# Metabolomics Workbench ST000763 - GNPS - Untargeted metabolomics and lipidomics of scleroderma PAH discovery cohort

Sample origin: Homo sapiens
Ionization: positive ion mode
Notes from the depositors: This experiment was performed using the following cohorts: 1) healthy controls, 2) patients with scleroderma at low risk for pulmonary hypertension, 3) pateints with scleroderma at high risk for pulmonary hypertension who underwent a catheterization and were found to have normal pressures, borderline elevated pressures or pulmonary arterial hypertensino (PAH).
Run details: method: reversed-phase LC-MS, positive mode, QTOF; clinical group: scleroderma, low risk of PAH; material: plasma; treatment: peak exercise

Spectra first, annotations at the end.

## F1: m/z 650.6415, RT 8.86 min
{252.2685, 11 <C17H34N+> | 264.2682, 49 <C18H34N+> | 282.2793, 17 <C18H36NO+> | 368.3880, 5 <C24H50NO+> | 602.6222, 8 <C41H80NO+ loss of CH4O2> | 614.6213, 30 | 632.6303, 100 | 650.6412, 25 <precursor>}
## F2: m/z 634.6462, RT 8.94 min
{266.2844, 18 <C18H36N+> | 268.2997, 2 <C18H38N+> | 284.2948, 3 <C18H38NO+> | 368.3892, 7 <C24H50NO+> | 616.6373, 29 <C42H82NO+ loss of H2O> | 634.6481, 100 <precursor>}
## F3: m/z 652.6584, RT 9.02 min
{266.2835, 5 <C18H36N+> | 284.2946, 10 <C18H38NO+> | 368.3883, 8 <C24H50NO+> | 616.6373, 5 <C42H82NO+ loss of 2 H2O> | 634.6472, 95 | 652.6567, 100 <precursor>}
## F4: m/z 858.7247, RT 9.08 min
{184.0728, 11 <C5H15NO4P+> | 546.4614, 1 | 547.4531, 1 <C31H64O5P+> | 599.4940, 1 | 763.5073, 3 | 775.5375, 2 | 793.5517, 4 | 798.4840, 1 | 823.6191, 1 | 841.6798, 1 | 841.7138, 1 | 855.9911, 1 | 858.7272, 100 <precursor>}
## F5: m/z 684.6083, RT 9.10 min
{383.3156, 9 <C23H43O4+> | 411.3458, 57 <C25H47O4+> | 439.3794, 13 <C27H51O4+> | 467.4095, 21 <C29H55O4+> | 495.4332, 5 | 523.4701, 15 | 551.5018, 33 <C35H67O4+> | 684.6122, 100 <precursor>}
## F6: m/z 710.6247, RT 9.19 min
{369.3484, 5 | 409.3325, 4 <C25H45O4+> | 411.3441, 29 | 437.3617, 40 <C27H49O4+> | 465.3910, 3 | 495.4382, 2 | 523.4727, 3 <C33H63O4+> | 577.5165, 39 | 605.5473, 3 | 642.6365, 2 | 675.6281, 2 | 692.6861, 5 | 710.6290, 100 <precursor>}
## F7: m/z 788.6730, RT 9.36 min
{184.0730, 2 | 261.2216, 2 <C18H29O+> | 311.2582, 1 <C19H35O3+> | 489.3923, 7 <C31H53O4+> | 491.4084, 13 <C31H55O4+> | 493.4249, 17 <C31H57O4+> | 515.4088, 3 <C33H55O4+> | 517.4236, 11 <C33H57O4+> | 519.4404, 3 <C33H59O4+> | 521.4561, 1 <C33H61O4+> | 543.4399, 4 <C35H59O4+> | 545.4545, 5 | 547.4695, 2 | 549.4876, 1 <C35H65O4+> | 571.4703, 7 <C37H63O4+> | 573.4867, 14 <C37H65O4+> | 575.5018, 2 <C37H67O4+> | 599.5019, 7 <C39H67O4+> | 601.5169, 3 | 753.6373, 2 <C49H85O5+ loss of H2O + NH3> | 771.6475, 9 <C49H87O6+ loss of NH3> | 788.6728, 100 <precursor>}
## F8: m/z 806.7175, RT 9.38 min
{88.1139, 4 | 184.0737, 17 | 575.5010, 100 | 577.5195, 29 <C37H69O4+> | 743.4567, 5 | 747.4887, 5 | 789.6587, 5 | 789.7479, 5}
## F9: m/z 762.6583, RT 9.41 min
{184.0721, 3 | 313.2724, 1 | 369.3571, 1 | 461.3638, 2 <C29H49O4+> | 463.3771, 9 <C29H51O4+> | 465.3920, 8 | 467.4027, 1 | 489.3935, 15 <C31H53O4+> | 491.4090, 4 <C31H55O4+> | 493.4246, 2 <C31H57O4+> | 495.4371, 6 | 517.4211, 4 | 521.4565, 4 <C33H61O4+> | 523.4739, 1 <C33H63O4+> | 545.4592, 2 <C35H61O4+> | 547.4728, 3 <C35H63O4+> | 549.4861, 15 <C35H65O4+> | 551.5062, 3 <C35H67O4+> | 573.4896, 1 <C37H65O4+> | 575.5030, 14 <C37H67O4+> | 577.5177, 19 <C37H69O4+> | 603.5324, 13 | 680.6190, 1 <C42H82NO5+ loss of C5H6O> | 727.6257, 1 <C47H83O5+ loss of H2O + NH3> | 744.7195, 2 | 745.6364, 2 <C47H85O6+ loss of NH3> | 762.6566, 100 <precursor>}
## F10: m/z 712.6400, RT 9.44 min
{411.3460, 7 <C25H47O4+> | 439.3771, 64 <C27H51O4+> | 467.4082, 23 <C29H55O4+> | 495.4385, 20 | 523.4704, 18 <C33H63O4+> | 551.5015, 26 | 712.6444, 100 <precursor>}
## F11: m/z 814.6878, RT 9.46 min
{184.0733, 1 | 243.2099, 1 | 261.2209, 1 <C18H29O+> | 311.2578, 1 <C19H35O3+> | 337.2727, 1 <C21H37O3+> | 493.4230, 2 | 515.4065, 3 | 517.4246, 13 <C33H57O4+> | 519.4396, 17 <C33H59O4+> | 521.4543, 8 | 541.4228, 2 | 543.4395, 6 <C35H59O4+> | 545.4572, 2 <C35H61O4+> | 547.4691, 2 | 569.4535, 4 | 571.4695, 4 | 573.4842, 5 | 575.4998, 3 | 597.4853, 8 | 599.5023, 10 <C39H67O4+> | 601.5151, 2 | 603.5352, 1 <C39H71O4+> | 779.6491, 2 | 797.6632, 12 <C51H89O6+ loss of NH3> | 814.6866, 100 <precursor>}
## F12: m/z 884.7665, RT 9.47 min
{573.4852, 100 | 575.5010, 66 | 601.5175, 6 <C39H69O4+> | 613.4793, 5 | 867.7037, 34}
## F13: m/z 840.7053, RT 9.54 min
{241.1949, 1 <C18H25+> | 259.2057, 1 <C18H27O+> | 261.2215, 1 <C18H29O+> | 285.2427, 1 <C17H33O3+> | 287.2378, 1 <C20H31O+> | 311.2580, 1 <C19H35O3+> | 337.2753, 2 <C21H37O3+> | 493.4234, 1 | 519.4393, 12 <C33H59O4+> | 521.4520, 1 | 541.4254, 2 <C35H57O4+> | 543.4401, 11 <C35H59O4+> | 545.4553, 13 <C35H61O4+> | 547.4710, 16 <C35H63O4+> | 567.4367, 1 | 569.4542, 6 | 571.4690, 2 | 573.4852, 3 | 595.4708, 10 <C39H63O4+> | 597.4866, 6 <C39H65O4+> | 599.5014, 7 <C39H67O4+> | 601.5170, 2 | 623.5012, 2 | 805.6705, 2 <C53H89O5+ loss of H2O + NH3> | 823.6797, 15 <C53H91O6+ loss of NH3> | 840.7036, 100 <precursor>}
## F14: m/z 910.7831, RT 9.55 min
{599.5026, 91 <C39H67O4+> | 601.5179, 100 <C39H69O4+> | 611.4653, 5 <C39H63O5+> | 613.4828, 6 <C39H65O5+> | 893.7219, 38}
## F15: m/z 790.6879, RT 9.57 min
{263.2365, 3 <C18H31O+> | 491.4087, 33 <C31H55O4+> | 493.4241, 69 <C31H57O4+> | 495.4389, 4 | 517.4238, 12 <C33H57O4+> | 519.4397, 43 <C33H59O4+> | 521.4559, 6 <C33H61O4+> | 545.4561, 29 <C35H61O4+> | 547.4712, 25 <C35H63O4+> | 573.4863, 37 <C37H65O4+> | 575.5021, 21 <C37H67O4+> | 601.5178, 29 <C39H69O4+> | 773.6643, 14 <C49H89O6+ loss of NH3> | 790.6869, 100 <precursor>}
## F16: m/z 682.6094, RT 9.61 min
{297.2444, 11 <C18H33O3+> | 369.3513, 100 <C27H45+> | 665.5862, 11 <C45H77O3+ loss of NH3> | 682.6128, 22 <precursor>}
## F17: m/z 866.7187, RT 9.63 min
{259.2068, 1 <C18H27O+> | 261.2202, 1 | 285.2235, 1 <C20H29O+> | 287.2365, 1 <C20H31O+> | 311.2576, 1 <C19H35O3+> | 335.2596, 1 <C21H35O3+> | 337.2731, 1 <C21H37O3+> | 545.4548, 10 <C35H61O4+> | 547.4691, 9 | 549.4821, 1 | 567.4417, 1 <C37H59O4+> | 569.4540, 8 | 571.4700, 9 | 573.4858, 10 | 593.4526, 2 | 593.5111, 1 | 595.4697, 7 | 597.4852, 3 | 599.5002, 6 | 601.5165, 1 | 621.4882, 2 <C41H65O4+> | 623.4986, 3 | 831.6833, 1 <C55H91O5+ loss of H2O + NH3> | 849.6925, 12 | 866.7132, 100}
## F18: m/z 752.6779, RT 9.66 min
{88.1148, 2 | 285.2426, 1 <C17H33O3+> | 313.2759, 1 <C19H37O3+> | 361.2741, 1 <C23H37O3+> | 369.3464, 1 | 392.2934, 1 | 451.3702, 2 | 453.3965, 10 <C28H53O4+> | 465.3923, 3 <C29H53O4+> | 467.4032, 4 | 479.4117, 22 <C30H55O4+> | 481.4219, 5 | 493.4245, 8 <C31H57O4+> | 495.4373, 9 | 507.4353, 7 | 509.4599, 4 <C32H61O4+> | 523.4700, 4 | 535.4713, 6 <C34H63O4+> | 537.4875, 12 <C34H65O4+> | 549.4857, 2 | 551.5031, 6 <C35H67O4+> | 563.4990, 4 | 565.5204, 2 <C36H69O4+> | 577.5165, 9 | 591.5329, 3 <C38H71O4+> | 734.7347, 8 | 752.6732, 100 <precursor>}
## F19: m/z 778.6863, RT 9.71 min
{193.0170, 1 | 221.0490, 5 | 237.0445, 1 | 461.2941, 2 | 473.3267, 6 | 479.4070, 8 | 481.4232, 8 | 491.4091, 2 <C31H55O4+> | 493.4238, 3 <C31H57O4+> | 495.4312, 1 | 505.4210, 10 | 507.4380, 6 | 519.4419, 7 <C33H59O4+> | 521.4553, 9 <C33H61O4+> | 522.5242, 3 <C34H68NO2+> | 533.4554, 4 <C34H61O4+> | 535.4727, 5 <C34H63O4+> | 549.4858, 5 | 561.4879, 5 <C36H65O4+> | 563.5014, 7 | 575.5038, 4 <C37H67O4+> | 577.5165, 12 | 589.5173, 2 <C38H69O4+> | 591.5320, 1 | 725.6113, 2 | 743.6207, 24 | 761.6328, 3 | 778.6857, 100 <precursor>}
## F20: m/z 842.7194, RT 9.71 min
{261.2222, 8 <C18H29O+> | 317.2467, 3 <C21H33O2+> | 337.2746, 3 <C21H37O3+> | 543.4401, 12 <C35H59O4+> | 545.4550, 62 <C35H61O4+> | 547.4703, 69 <C35H63O4+> | 571.4708, 38 <C37H63O4+> | 573.4871, 15 <C37H65O4+> | 597.4862, 59 <C39H65O4+> | 599.5015, 21 <C39H67O4+> | 807.6843, 10 <C53H91O5+ loss of H2O + NH3> | 825.6937, 53 | 842.7181, 100 <precursor>}
## F21: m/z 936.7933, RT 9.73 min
{88.1130, 9 <C5H14N+> | 339.2887, 9 <C21H39O3+> | 615.4974, 10 <C39H67O5+> | 623.5030, 8 <C41H67O4+> | 625.5161, 100 | 627.5258, 8 | 627.5461, 4 | 649.5126, 7 | 919.7338, 37}
## F22: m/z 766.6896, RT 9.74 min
{467.4085, 72 <C29H55O4+> | 493.4242, 96 <C31H57O4+> | 495.4399, 63 <C31H59O4+> | 521.4548, 100 <C33H61O4+> | 523.4716, 23 <C33H63O4+> | 549.4863, 90 <C35H65O4+> | 577.5182, 45 <C37H69O4+> | 749.6660, 4 <C47H89O6+ loss of NH3> | 766.6872, 94 <precursor>}

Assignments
F1 (650.6415): [M+H]+ of Cer 18:1;O2/24:0, C42H83NO3 (rule-based lipid annotation).
F2 (634.6462): Composition C42H84NO2+; not identified further.
F3 (652.6584): C42H85NO3, seen as [M+H]+: Cer 42:0;O2.
F4 (858.7247): Level 3: PC O-42:1 | C50H100NO7P | [M+H]+.
F5 (684.6083): Level 3: TG 38:0 | C41H78O6 | [M+NH4]+. Sum composition; the individual chains are not resolved.
F6 (710.6247): triacylglycerol; TG 40:1; C43H80O6; [M+NH4]+.
F7 (788.6730): Lipid: TG 46:4 (C49H86O6, [M+NH4]+).
F8 (806.7175): triacylglycerol; TG 47:2; C50H92O6; [M+NH4]+.
F9 (762.6583): Level 3: TG 44:3 | C47H84O6 | [M+NH4]+. Only the total of carbons and double bonds is known.
F10 (712.6400): triacylglycerol; TG 40:0; C43H82O6; [M+NH4]+.
F11 (814.6878): Level 3: TG 48:5 | C51H88O6 | [M+NH4]+. Sum composition; the individual chains are not resolved.
F12 (884.7665): triacylglycerol; TG 53:5; C56H98O6; [M+NH4]+.
F13 (840.7053): Level 3: TG 50:6 | C53H90O6 | [M+NH4]+.
F14 (910.7831): triacylglycerol; TG 55:6; C58H100O6; [M+NH4]+.
F15 (790.6879): [M+NH4]+ of TG 46:3, C49H88O6 (rule-based lipid annotation).
F16 (682.6094): [M+NH4]+ of CE 18:2;O, C45H76O3.
F17 (866.7187): triacylglycerol; TG 52:7; C55H92O6; [M+NH4]+. Sum composition; the individual chains are not resolved.
F18 (752.6779): [M+NH4]+ of TG 43:1, C46H86O6 (rule-based lipid annotation).
F19 (778.6863): Formula only (level 4): ion C48H92NO6+; adduct uncertain.
F20 (842.7194): [M+NH4]+ of TG 50:5, C53H92O6 (rule-based lipid annotation).
F21 (936.7933): triacylglycerol; TG 57:7; C60H102O6; [M+NH4]+.
F22 (766.6896): triacylglycerol; TG 44:1; C47H88O6; [M+NH4]+.
